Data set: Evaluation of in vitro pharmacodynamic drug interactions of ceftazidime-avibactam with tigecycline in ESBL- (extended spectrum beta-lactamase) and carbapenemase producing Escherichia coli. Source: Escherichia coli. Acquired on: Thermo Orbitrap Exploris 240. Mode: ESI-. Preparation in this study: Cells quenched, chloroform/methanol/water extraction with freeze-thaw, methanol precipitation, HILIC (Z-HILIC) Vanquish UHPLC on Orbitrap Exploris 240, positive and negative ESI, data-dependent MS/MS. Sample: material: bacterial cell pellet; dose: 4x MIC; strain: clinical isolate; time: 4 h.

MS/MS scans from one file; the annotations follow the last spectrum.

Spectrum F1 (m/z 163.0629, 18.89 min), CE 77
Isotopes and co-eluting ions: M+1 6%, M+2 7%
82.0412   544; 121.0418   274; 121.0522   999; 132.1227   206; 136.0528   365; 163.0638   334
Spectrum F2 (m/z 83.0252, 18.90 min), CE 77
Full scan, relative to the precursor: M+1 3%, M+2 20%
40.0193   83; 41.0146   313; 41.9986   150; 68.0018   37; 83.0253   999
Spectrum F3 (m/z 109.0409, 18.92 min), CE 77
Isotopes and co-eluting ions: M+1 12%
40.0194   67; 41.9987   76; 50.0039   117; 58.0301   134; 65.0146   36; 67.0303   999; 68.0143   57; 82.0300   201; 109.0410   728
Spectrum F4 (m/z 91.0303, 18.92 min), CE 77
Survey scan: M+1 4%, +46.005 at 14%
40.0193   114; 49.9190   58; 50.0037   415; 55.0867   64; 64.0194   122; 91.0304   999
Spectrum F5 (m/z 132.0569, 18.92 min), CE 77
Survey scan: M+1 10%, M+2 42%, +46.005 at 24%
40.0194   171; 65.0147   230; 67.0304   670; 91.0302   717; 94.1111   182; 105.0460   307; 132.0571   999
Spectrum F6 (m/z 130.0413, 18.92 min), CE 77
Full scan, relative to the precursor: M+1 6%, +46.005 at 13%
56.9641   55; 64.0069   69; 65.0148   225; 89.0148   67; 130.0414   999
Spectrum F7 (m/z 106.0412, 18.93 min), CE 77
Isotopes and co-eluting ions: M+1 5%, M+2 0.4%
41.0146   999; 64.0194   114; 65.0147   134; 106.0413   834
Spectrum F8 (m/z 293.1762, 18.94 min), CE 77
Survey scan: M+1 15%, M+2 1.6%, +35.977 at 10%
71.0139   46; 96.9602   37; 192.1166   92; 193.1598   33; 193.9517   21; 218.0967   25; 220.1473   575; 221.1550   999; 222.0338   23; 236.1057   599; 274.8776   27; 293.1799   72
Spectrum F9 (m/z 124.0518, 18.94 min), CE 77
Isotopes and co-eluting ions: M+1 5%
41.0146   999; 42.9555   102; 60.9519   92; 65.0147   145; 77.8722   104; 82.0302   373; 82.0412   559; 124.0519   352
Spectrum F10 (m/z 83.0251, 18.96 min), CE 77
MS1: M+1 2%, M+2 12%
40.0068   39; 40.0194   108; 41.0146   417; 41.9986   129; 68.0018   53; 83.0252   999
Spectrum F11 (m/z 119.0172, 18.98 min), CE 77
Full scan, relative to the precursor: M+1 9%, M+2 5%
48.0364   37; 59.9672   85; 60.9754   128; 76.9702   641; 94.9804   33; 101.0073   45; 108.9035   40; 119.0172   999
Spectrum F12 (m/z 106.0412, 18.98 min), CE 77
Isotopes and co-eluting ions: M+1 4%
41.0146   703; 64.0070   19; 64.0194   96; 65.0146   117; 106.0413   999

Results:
F1 (163.0629): Likely formula C7H8N4O ([M-H]-, ion C7H7N4O-).
Peaks:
82.0412 C3H4N3- (loss of C4H3NO)
121.0418 C6H5N2O- (loss of CH2N2)
121.0522 C5H5N4- (loss of C2H2O)
163.0638 precursor
Candidates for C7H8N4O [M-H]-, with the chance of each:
2,5-dimethyl-1H-[1,2,4]triazolo[1,5-a]pyrimidin-7-one, Cc1cc(=O)n2[nH]c(C)nc2n1 0.05
N-[1-(cyanomethyl)pyrazol-3-yl]acetamide, CC(=O)Nc1ccn(CC#N)n1 0.04
5-(5-methyl-1,2-oxazol-4-yl)-1H-imidazol-2-amine, Cc1oncc1-c1cnc(N)[nH]1 0.03
none of these 0.88
F2 (83.0252): Composition C3H3N2O-; not identified further.
Peaks:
40.0193 C2H2N- (loss of HNCO)
41.9986 CNO- (loss of C2H3N)
68.0018 C2N2O-•
83.0253 precursor
F3 (109.0409): Likely formula C5H6N2O ([M-H]-, ion C5H5N2O-).
Peaks:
40.0194 C2H2N- (loss of C3H3NO)
41.9987 CNO- (loss of C4H5N)
50.0039 C3N- (loss of C2H5NO)
67.0303 C3H3N2- (loss of C2H2O)
68.0143 C3H2NO- (loss of C2H3N)
82.0300 C4H4NO- (loss of HCN)
109.0410 precursor
Candidates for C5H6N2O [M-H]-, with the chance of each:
N-[(Z)-2-cyanoethenyl]acetamide, CC(=O)NC=CC#N 0.30
N-(1-cyanoethenyl)acetamide, C=C(C#N)NC(C)=O 0.08
none of these 0.62
F4 (91.0303): Composition C5H3N2-; not identified further.
Peaks:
50.0037 C3N- (loss of C2H3N)
64.0194 C4H2N- (loss of HCN)
91.0304 precursor
F5 (132.0569): Composition C7H6N3-; not identified further.
Peaks:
40.0194 C2H2N- (loss of C5H4N2)
65.0147 C3HN2- (loss of C4H5N)
67.0304 C3H3N2- (loss of C4H3N)
91.0302 C5H3N2- (loss of C2H3N)
105.0460 C6H5N2- (loss of HCN)
132.0571 precursor
F6 (130.0413): Likely formula C7H5N3 ([M-H]-, ion C7H4N3-). Likely class: Organonitrogen compounds.
Peaks:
64.0069 C3N2-•
65.0148 C3HN2- (loss of C4H3N)
130.0414 precursor
Candidates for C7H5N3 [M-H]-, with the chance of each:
2-methylprop-1-ene-1,1,3-tricarbonitrile, CC(CC#N)=C(C#N)C#N 0.40
2-(1,3-dihydropyrrol-2-ylidene)propanedinitrile, N#CC(C#N)=C1CC=CN1 0.08
but-2-ene-1,1,4-tricarbonitrile, N#CCC=CC(C#N)C#N 0.05
none of these 0.47
F7 (106.0412): Likely formula C5H5N3 ([M-H]-, ion C5H4N3-).
Peaks:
64.0194 C4H2N- (loss of CH2N2)
65.0147 C3HN2- (loss of C2H3N)
106.0413 precursor
Candidates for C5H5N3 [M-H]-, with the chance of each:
5-ethynyl-1H-imidazol-2-amine, C#Cc1cnc(N)[nH]1 0.10
CC(CC#N)=NC#N (in silico) 0.04
none of these 0.86
F8 (293.1762): No confident match or formula.
F9 (124.0518): Composition C5H6N3O-; not identified further.
Peaks:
65.0147 C3HN2- (loss of C2H5NO)
82.0302 C4H4NO- (loss of CH2N2)
82.0412 C3H4N3- (loss of C2H2O)
124.0519 precursor
F10 (83.0251): Composition C3H3N2O-; not identified further.
Peaks:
40.0194 C2H2N- (loss of HNCO)
41.9986 CNO- (loss of C2H3N)
68.0018 C2N2O-•
83.0252 precursor
F11 (119.0172): Tentative composition C4H7O2S-. Likely class: Sulfonyls.
Peaks:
60.9754 CHOS- (loss of C3H6O)
76.9702 CHO2S- (loss of C3H6)
101.0073 C4H5OS- (loss of H2O)
119.0172 precursor
F12 (106.0412): Composition C5H4N3-; not identified further.
Peaks:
64.0194 C4H2N- (loss of CH2N2)
65.0146 C3HN2- (loss of C2H3N)
106.0413 precursor
